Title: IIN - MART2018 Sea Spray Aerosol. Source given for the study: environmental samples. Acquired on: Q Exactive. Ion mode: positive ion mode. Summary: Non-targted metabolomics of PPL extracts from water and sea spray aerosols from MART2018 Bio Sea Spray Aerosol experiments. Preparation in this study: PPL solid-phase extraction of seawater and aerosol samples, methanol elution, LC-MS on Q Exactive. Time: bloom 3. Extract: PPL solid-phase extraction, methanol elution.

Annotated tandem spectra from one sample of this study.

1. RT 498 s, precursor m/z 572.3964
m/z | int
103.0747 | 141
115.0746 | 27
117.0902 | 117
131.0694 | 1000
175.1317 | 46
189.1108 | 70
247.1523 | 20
Fragments: 189.1108 C9H17O4+, 131.0694 C6H11O3+, 117.0902 C6H13O2+, 103.0747 C5H11O2+. C27H58NO11+; most likely C27H54O11 as [M+NH4]+. No structure assigned. Likely class: Organooxygen compounds.
Structure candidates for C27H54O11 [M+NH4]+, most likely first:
  0.21 CC(O)COC(C)COC(C)COC(C)COC(C)COC(C)COC(C)COC(C)COC(C)C(=O)O (in silico)
  0.06 CC(O)COC(C)COC(C)COC(C)C(=O)OC(C)COC(C)COC(C)COC(C)COC(C)CO
  0.04 CC(O)COC(C)COC(C)COC(C)COC(C)COC(C)COC(C)COC(C)COCCC(=O)O
  0.69 other

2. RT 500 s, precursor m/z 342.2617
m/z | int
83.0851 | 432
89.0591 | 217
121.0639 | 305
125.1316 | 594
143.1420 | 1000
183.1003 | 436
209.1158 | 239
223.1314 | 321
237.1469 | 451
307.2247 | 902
C19H36NO4+; most likely C19H32O4 as [M+NH4]+. No structure assigned.

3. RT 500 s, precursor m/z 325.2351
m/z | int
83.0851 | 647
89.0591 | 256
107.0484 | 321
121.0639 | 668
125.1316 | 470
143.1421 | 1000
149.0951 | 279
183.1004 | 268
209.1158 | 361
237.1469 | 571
Assigned ions: 237.1469 C14H21O3+, 209.1158 C12H17O3+, 143.1421 C9H19O+, 125.1316 C9H17+, 121.0639 C8H9O+, 83.0851 C6H11+. C19H33O4+; most likely C19H32O4 as [M+H]+. No structure assigned.

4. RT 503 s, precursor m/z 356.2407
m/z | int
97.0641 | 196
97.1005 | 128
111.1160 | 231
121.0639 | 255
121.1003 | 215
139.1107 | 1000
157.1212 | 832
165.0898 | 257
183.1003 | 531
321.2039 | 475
Fragment formulas: 157.1212 C9H17O2+, 139.1107 C9H15O+. Ion formula C19H34NO5+; adduct and structure open. Likely class: Organooxygen compounds.

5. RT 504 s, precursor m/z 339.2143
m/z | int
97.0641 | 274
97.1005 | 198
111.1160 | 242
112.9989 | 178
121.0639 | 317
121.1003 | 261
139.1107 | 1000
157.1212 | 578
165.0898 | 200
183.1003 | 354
Main product ions: 183.1003 C10H15O3+, 157.1212 C9H17O2+, 139.1107 C9H15O+. Ion formula C19H31O5+; adduct and structure open.

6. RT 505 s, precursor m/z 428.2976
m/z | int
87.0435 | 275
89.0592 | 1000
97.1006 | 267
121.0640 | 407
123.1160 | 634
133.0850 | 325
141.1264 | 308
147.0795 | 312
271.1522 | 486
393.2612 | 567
Fragment formulas: 393.2612 C23H37O5+, 123.1160 C9H15+. C23H42NO6+; most likely C23H38O6 as [M+NH4]+. No structure assigned.

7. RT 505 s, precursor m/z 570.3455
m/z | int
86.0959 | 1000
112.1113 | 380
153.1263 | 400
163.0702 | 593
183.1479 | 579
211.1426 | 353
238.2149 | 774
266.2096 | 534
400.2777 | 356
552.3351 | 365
Fragment formulas: 238.2149 C15H28NO+, 163.0702 C5H11N2O4+, 86.0959 C5H12N+. C27H48N5O8+; most likely C27H47N5O8 as [M+H]+. No structure assigned. Likely class: Peptidomimetics.

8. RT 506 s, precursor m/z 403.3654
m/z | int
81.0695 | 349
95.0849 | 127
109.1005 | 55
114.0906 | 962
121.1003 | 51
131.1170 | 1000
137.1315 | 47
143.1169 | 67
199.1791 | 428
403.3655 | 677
Fragments: 199.1791 C11H23N2O+, 131.1170 C6H15N2O+, 114.0906 C6H12NO+, 81.0695 C6H9+. C26H47N2O+; most likely C26H46N2O as [M+H]+. No structure assigned. Likely class: Prenol lipids.
Structure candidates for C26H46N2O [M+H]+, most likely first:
  0.16 CC(=O)NCCCCN(CC=C(C)C)CC=C(C)CCC=C(C)CCC=C(C)C (in silico)
  0.84 other

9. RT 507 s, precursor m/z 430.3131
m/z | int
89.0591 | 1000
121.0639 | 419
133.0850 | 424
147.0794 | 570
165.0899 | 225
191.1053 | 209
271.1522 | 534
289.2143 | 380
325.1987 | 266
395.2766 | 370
Assigned ions: 395.2766 C23H39O5+, 271.1522 C14H23O5+, 191.1053 C12H15O2+, 165.0899 C10H13O2+, 147.0794 C10H11O+, 121.0639 C8H9O+. C23H44NO6+; most likely C23H40O6 as [M+NH4]+. No structure assigned.

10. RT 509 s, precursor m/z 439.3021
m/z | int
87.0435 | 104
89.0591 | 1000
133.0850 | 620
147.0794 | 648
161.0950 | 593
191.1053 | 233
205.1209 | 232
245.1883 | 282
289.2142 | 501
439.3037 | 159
Peaks explained: 289.2142 C19H29O2+, 161.0950 C11H13O+, 147.0794 C10H11O+. C25H43O6+; most likely C25H42O6 as [M+H]+. No structure assigned.

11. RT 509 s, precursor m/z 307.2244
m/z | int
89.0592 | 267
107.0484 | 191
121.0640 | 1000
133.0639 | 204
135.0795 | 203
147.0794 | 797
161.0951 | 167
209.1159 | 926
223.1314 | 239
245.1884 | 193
Fragment formulas: 223.1314 C13H19O3+, 209.1159 C12H17O3+, 147.0794 C10H11O+, 121.0640 C8H9O+. Ion formula C19H31O3+; adduct and structure open.

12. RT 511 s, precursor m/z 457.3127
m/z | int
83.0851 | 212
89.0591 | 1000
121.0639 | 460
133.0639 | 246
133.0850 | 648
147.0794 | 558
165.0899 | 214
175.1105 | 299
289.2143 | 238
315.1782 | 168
Assigned ions: 147.0794 C10H11O+, 121.0639 C8H9O+. C25H45O7+; most likely C25H44O7 as [M+H]+. No structure assigned.
